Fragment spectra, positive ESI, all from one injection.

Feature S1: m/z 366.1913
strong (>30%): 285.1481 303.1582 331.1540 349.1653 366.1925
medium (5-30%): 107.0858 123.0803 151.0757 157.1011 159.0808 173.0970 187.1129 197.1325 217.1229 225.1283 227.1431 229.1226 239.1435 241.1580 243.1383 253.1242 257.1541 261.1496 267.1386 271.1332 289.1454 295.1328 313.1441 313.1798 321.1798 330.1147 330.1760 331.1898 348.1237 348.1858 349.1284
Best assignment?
C19H28NO6+; most likely C19H24O6 as [M+NH4]+. No structure assigned. Eluted at 5.1 min.
Annotated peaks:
m/z 366.1925 C19H28NO6+ precursor
m/z 349.1653 C19H25O6+ (NH3 lost)
m/z 331.1540 C19H23O5+ (H2O + NH3 lost)
m/z 313.1441 C19H21O4+ (2 H2O + NH3 lost)
m/z 295.1328 C19H19O3+ (H9NO3 lost)
m/z 285.1481 C18H21O3+ (CH7NO3 lost)
m/z 271.1332 C17H19O3+ (C2H9NO3 lost)
m/z 267.1386 C18H19O2+ (CH9NO4 lost)
m/z 261.1496 C16H21O3+ (C3H7NO3 lost)
m/z 257.1541 C17H21O2+ (C2H7NO4 lost)
m/z 243.1383 C16H19O2+ (C3H9NO4 lost)
m/z 241.1580 C17H21O+ (C2H7NO5 lost)
m/z 239.1435 C17H19O+ (C2H9NO5 lost)
m/z 229.1226 C15H17O2+ (C4H11NO4 lost)
m/z 227.1431 C16H19O+ (C3H9NO5 lost)
m/z 225.1283 C16H17O+ (C3H11NO5 lost)
m/z 217.1229 C14H17O2+ (C5H11NO4 lost)
m/z 197.1325 C15H17+ (C4H11NO6 lost)
m/z 173.0970 C12H13O+ (C7H15NO5 lost)
m/z 159.0808 C11H11O+
m/z 157.1011 C12H13+
m/z 151.0757 C9H11O2+
m/z 123.0803 C8H11O+
m/z 107.0858 C8H11+

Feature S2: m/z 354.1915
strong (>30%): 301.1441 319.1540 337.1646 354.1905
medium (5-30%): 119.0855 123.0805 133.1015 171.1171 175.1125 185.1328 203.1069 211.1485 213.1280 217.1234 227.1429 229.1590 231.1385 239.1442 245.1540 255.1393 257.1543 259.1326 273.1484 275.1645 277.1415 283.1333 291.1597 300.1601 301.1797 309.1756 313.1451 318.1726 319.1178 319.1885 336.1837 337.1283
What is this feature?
Composition C18H28NO6+; not identified further. Eluted at 5.1 min.
Annotated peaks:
m/z 354.1905 C18H28NO6+ precursor
m/z 337.1646 C18H25O6+ (NH3 lost)
m/z 319.1540 C18H23O5+ (H2O + NH3 lost)
m/z 301.1441 C18H21O4+ (2 H2O + NH3 lost)
m/z 300.1601 C18H22NO3+ (3 H2O lost)
m/z 291.1597 C17H23O4+ (CH5NO2 lost)
m/z 283.1333 C18H19O3+ (H9NO3 lost)
m/z 275.1645 C17H23O3+ (CH5NO3 lost)
m/z 273.1484 C17H21O3+ (CH7NO3 lost)
m/z 259.1326 C16H19O3+ (C2H9NO3 lost)
m/z 257.1543 C17H21O2+ (CH7NO4 lost)
m/z 245.1540 C16H21O2+ (C2H7NO4 lost)
m/z 239.1442 C17H19O+ (CH9NO5 lost)
m/z 231.1385 C15H19O2+ (C3H9NO4 lost)
m/z 229.1590 C16H21O+ (C2H7NO5 lost)
m/z 227.1429 C16H19O+ (C2H9NO5 lost)
m/z 217.1234 C14H17O2+ (C4H11NO4 lost)
m/z 213.1280 C15H17O+ (C3H11NO5 lost)
m/z 211.1485 C16H19+ (C2H9NO6 lost)
m/z 203.1069 C13H15O2+ (C5H13NO4 lost)
m/z 185.1328 C14H17+ (C4H11NO6 lost)
m/z 175.1125 C12H15O+ (C6H13NO5 lost)
m/z 171.1171 C13H15+ (C5H13NO6 lost)
m/z 133.1015 C10H13+
m/z 123.0805 C8H11O+
m/z 119.0855 C9H11+

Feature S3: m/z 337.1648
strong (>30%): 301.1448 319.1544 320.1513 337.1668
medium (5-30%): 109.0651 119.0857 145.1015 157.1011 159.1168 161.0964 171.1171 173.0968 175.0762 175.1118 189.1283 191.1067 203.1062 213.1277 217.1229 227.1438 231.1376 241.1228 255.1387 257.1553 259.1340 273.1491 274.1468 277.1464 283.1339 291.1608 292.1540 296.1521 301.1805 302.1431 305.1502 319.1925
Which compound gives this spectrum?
C18H25O6+; most likely C18H24O6 as [M+H]+. No structure assigned. Eluted at 5.1 min.
Annotated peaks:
m/z 337.1668 C18H25O6+ precursor
m/z 319.1544 C18H23O5+ (H2O lost)
m/z 283.1339 C18H19O3+ (3 H2O lost)
m/z 273.1491 C17H21O3+ (CH2O2 + H2O lost)
m/z 259.1340 C16H19O3+ (C2H6O3 lost)
m/z 255.1387 C17H19O2+ (CH6O4 lost)
m/z 241.1228 C16H17O2+ (C2H8O4 lost)
m/z 231.1376 C15H19O2+ (C3H6O4 lost)
m/z 227.1438 C16H19O+ (C2H6O5 lost)
m/z 217.1229 C14H17O2+ (C4H8O4 lost)
m/z 213.1277 C15H17O+ (C3H8O5 lost)
m/z 203.1062 C13H15O2+ (C5H10O4 lost)
m/z 191.1067 C12H15O2+ (C6H10O4 lost)
m/z 189.1283 C13H17O+ (C5H8O5 lost)
m/z 175.1118 C12H15O+ (C6H10O5 lost)
m/z 175.0762 C11H11O2+ (C7H14O4 lost)
m/z 173.0968 C12H13O+ (C6H12O5 lost)
m/z 171.1171 C13H15+ (C5H10O6 lost)
m/z 161.0964 C11H13O+ (C7H12O5 lost)
m/z 159.1168 C12H15+ (C6H10O6 lost)
m/z 157.1011 C12H13+ (C6H12O6 lost)
m/z 145.1015 C11H13+ (C7H12O6 lost)
m/z 119.0857 C9H11+
m/z 109.0651 C7H9O+

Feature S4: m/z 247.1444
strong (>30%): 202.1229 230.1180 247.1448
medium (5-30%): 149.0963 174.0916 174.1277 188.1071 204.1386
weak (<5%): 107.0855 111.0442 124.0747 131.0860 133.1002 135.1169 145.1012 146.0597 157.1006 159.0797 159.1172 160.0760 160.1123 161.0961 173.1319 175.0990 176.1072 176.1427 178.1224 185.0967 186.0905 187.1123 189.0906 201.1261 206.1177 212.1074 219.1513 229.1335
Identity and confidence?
Composition C14H19N2O2+; not identified further. Eluted at 5.2 min.
Annotated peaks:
m/z 247.1448 C14H19N2O2+ precursor
m/z 230.1180 C14H16NO2+ (NH3 lost)
m/z 206.1177 C12H16NO2+ (C2H3N lost)
m/z 204.1386 C13H18NO+ (HNCO lost)
m/z 202.1229 C13H16NO+ (CH3NO lost)
m/z 188.1071 C12H14NO+ (C2H5NO lost)
m/z 187.1123 C13H15O+ (CH4N2O lost)
m/z 176.1072 C11H14NO+ (C3H5NO lost)
m/z 174.1277 C12H16N+ (C2H3NO2 lost)
m/z 174.0916 C11H12NO+ (C3H7NO lost)
m/z 161.0961 C11H13O+ (C3H6N2O lost)
m/z 160.0760 C10H10NO+ (C4H9NO lost)
m/z 159.1172 C12H15+ (C2H4N2O2 lost)
m/z 149.0963 C10H13O+ (C4H6N2O lost)
m/z 135.1169 C10H15+ (C4H4N2O2 lost)
m/z 111.0442 C6H7O2+ (C8H12N2 lost)

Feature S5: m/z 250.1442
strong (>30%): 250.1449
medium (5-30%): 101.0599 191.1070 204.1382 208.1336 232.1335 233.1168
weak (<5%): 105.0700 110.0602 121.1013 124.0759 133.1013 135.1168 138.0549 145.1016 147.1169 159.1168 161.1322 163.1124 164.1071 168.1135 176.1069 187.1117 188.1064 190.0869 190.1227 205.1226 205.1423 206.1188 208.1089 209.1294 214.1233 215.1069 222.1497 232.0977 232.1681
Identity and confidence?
Composition C14H20NO3+; not identified further. Eluted at 5.2 min.
Annotated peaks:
m/z 250.1449 C14H20NO3+ precursor
m/z 233.1168 C14H17O3+ (NH3 lost)
m/z 232.1335 C14H18NO2+ (H2O lost)
m/z 222.1497 C13H20NO2+ (CO lost)
m/z 215.1069 C14H15O2+ (H2O + NH3 lost)
m/z 214.1233 C14H16NO+ (2 H2O lost)
m/z 208.1336 C12H18NO2+ (C2H2O lost)
m/z 208.1089 C12H16O3+•
m/z 205.1226 C13H17O2+ (CH3NO lost)
m/z 204.1382 C13H18NO+ (CH2O2 lost)
m/z 191.1070 C12H15O2+ (C2H5NO lost)
m/z 190.1227 C12H16NO+ (C2H4O2 lost)
m/z 190.0869 C11H12NO2+ (C3H8O lost)
m/z 188.1064 C12H14NO+ (C2H6O2 lost)
m/z 187.1117 C13H15O+ (CH5NO2 lost)
m/z 176.1069 C11H14NO+ (C3H6O2 lost)
m/z 164.1071 C10H14NO+ (C4H6O2 lost)
m/z 163.1124 C11H15O+ (C3H5NO2 lost)
m/z 161.1322 C12H17+ (C2H3NO3 lost)
m/z 159.1168 C12H15+ (C2H5NO3 lost)
m/z 147.1169 C11H15+ (C3H5NO3 lost)
m/z 145.1016 C11H13+ (C3H7NO3 lost)
m/z 138.0549 C7H8NO2+ (C7H12O lost)
m/z 135.1168 C10H15+ (C4H5NO3 lost)
m/z 133.1013 C10H13+ (C4H7NO3 lost)
m/z 124.0759 C7H10NO+ (C7H10O2 lost)
m/z 121.1013 C9H13+ (C5H7NO3 lost)
m/z 110.0602 C6H8NO+ (C8H12O2 lost)
m/z 105.0700 C8H9+ (C6H11NO3 lost)
m/z 101.0599 C5H9O2+ (C9H11NO lost)

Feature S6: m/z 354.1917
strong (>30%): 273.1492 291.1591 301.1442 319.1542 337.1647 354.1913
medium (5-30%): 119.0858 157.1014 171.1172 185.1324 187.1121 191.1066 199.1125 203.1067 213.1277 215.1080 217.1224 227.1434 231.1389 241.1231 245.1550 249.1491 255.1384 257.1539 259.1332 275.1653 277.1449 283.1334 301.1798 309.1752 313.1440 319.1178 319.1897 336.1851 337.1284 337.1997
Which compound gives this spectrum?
C18H28NO6+; most likely C18H24O6 as [M+NH4]+. No structure assigned. Eluted at 5.2 min.
Annotated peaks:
m/z 354.1913 C18H28NO6+ precursor
m/z 337.1647 C18H25O6+ (NH3 lost)
m/z 319.1542 C18H23O5+ (H2O + NH3 lost)
m/z 301.1442 C18H21O4+ (2 H2O + NH3 lost)
m/z 291.1591 C17H23O4+ (CH5NO2 lost)
m/z 283.1334 C18H19O3+ (H9NO3 lost)
m/z 275.1653 C17H23O3+ (CH5NO3 lost)
m/z 273.1492 C17H21O3+ (CH7NO3 lost)
m/z 259.1332 C16H19O3+ (C2H9NO3 lost)
m/z 257.1539 C17H21O2+ (CH7NO4 lost)
m/z 255.1384 C17H19O2+ (CH9NO4 lost)
m/z 249.1491 C15H21O3+ (C3H7NO3 lost)
m/z 241.1231 C16H17O2+ (C2H11NO4 lost)
m/z 231.1389 C15H19O2+ (C3H9NO4 lost)
m/z 227.1434 C16H19O+ (C2H9NO5 lost)
m/z 217.1224 C14H17O2+ (C4H11NO4 lost)
m/z 213.1277 C15H17O+ (C3H11NO5 lost)
m/z 203.1067 C13H15O2+ (C5H13NO4 lost)
m/z 191.1066 C12H15O2+ (C6H13NO4 lost)
m/z 187.1121 C13H15O+ (C5H13NO5 lost)
m/z 185.1324 C14H17+ (C4H11NO6 lost)
m/z 171.1172 C13H15+ (C5H13NO6 lost)
m/z 157.1014 C12H13+ (C6H15NO6 lost)
m/z 119.0858 C9H11+

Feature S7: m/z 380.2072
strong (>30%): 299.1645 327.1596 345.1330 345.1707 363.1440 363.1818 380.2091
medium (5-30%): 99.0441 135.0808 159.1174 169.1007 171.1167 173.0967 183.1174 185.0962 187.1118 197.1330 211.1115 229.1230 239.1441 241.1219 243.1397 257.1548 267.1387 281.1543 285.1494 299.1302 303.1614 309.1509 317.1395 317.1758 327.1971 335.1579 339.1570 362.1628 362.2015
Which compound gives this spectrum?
C20H30NO6+; most likely C20H26O6 as [M+NH4]+. No structure assigned. Eluted at 5.2 min.
Annotated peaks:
m/z 380.2091 C20H30NO6+ precursor
m/z 345.1707 C20H25O5+ (H2O + NH3 lost)
m/z 327.1596 C20H23O4+ (2 H2O + NH3 lost)
m/z 317.1758 C19H25O4+ (CH5NO2 lost)
m/z 317.1395 C18H21O5+ (C2H9NO lost)
m/z 299.1645 C19H23O3+ (CH7NO3 lost)
m/z 285.1494 C18H21O3+ (C2H9NO3 lost)
m/z 281.1543 C19H21O2+ (CH9NO4 lost)
m/z 267.1387 C18H19O2+ (C2H11NO4 lost)
m/z 257.1548 C17H21O2+ (C3H9NO4 lost)
m/z 239.1441 C17H19O+ (C3H11NO5 lost)
m/z 229.1230 C15H17O2+ (C5H13NO4 lost)
m/z 197.1330 C15H17+ (C5H13NO6 lost)
m/z 187.1118 C13H15O+ (C7H15NO5 lost)
m/z 185.0962 C13H13O+ (C7H17NO5 lost)
m/z 183.1174 C14H15+ (C6H15NO6 lost)
m/z 173.0967 C12H13O+
m/z 171.1167 C13H15+
m/z 169.1007 C13H13+
m/z 159.1174 C12H15+
m/z 135.0808 C9H11O+
m/z 99.0441 C5H7O2+

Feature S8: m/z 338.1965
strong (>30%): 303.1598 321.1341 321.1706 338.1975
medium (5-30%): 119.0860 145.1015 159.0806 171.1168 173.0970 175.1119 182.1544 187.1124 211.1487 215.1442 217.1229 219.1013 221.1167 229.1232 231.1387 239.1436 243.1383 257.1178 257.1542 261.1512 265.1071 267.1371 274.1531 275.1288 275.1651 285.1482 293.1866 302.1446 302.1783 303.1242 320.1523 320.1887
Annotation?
C18H28NO5+; most likely C18H24O5 as [M+NH4]+. No structure assigned. Eluted at 5.2 min.
Annotated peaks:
m/z 338.1975 C18H28NO5+ precursor
m/z 321.1706 C18H25O5+ (NH3 lost)
m/z 303.1598 C18H23O4+ (H2O + NH3 lost)
m/z 285.1482 C18H21O3+ (2 H2O + NH3 lost)
m/z 275.1651 C17H23O3+ (CH5NO2 lost)
m/z 275.1288 C16H19O4+ (C2H9NO lost)
m/z 265.1071 C14H17O5+ (C4H11N lost)
m/z 257.1542 C17H21O2+ (CH7NO3 lost)
m/z 257.1178 C16H17O3+ (C2H11NO2 lost)
m/z 243.1383 C16H19O2+ (C2H9NO3 lost)
m/z 239.1436 C17H19O+ (CH9NO4 lost)
m/z 231.1387 C15H19O2+ (C3H9NO3 lost)
m/z 229.1232 C15H17O2+ (C3H11NO3 lost)
m/z 221.1167 C13H17O3+ (C5H11NO2 lost)
m/z 219.1013 C13H15O3+ (C5H13NO2 lost)
m/z 217.1229 C14H17O2+ (C4H11NO3 lost)
m/z 215.1442 C15H19O+ (C3H9NO4 lost)
m/z 211.1487 C16H19+ (C2H9NO5 lost)
m/z 187.1124 C13H15O+ (C5H13NO4 lost)
m/z 182.1544 C11H20NO+ (C7H8O4 lost)
m/z 175.1119 C12H15O+ (C6H13NO4 lost)
m/z 173.0970 C12H13O+ (C6H15NO4 lost)
m/z 171.1168 C13H15+ (C5H13NO5 lost)
m/z 159.0806 C11H11O+ (C7H17NO4 lost)
m/z 145.1015 C11H13+ (C7H15NO5 lost)
m/z 119.0860 C9H11+

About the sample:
Source given for the study: environmental samples
Instrument: Q Exactive
Sample: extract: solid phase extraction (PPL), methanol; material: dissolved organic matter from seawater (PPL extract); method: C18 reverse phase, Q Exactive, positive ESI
Dataset: Lab ETNP 2017 and 2018
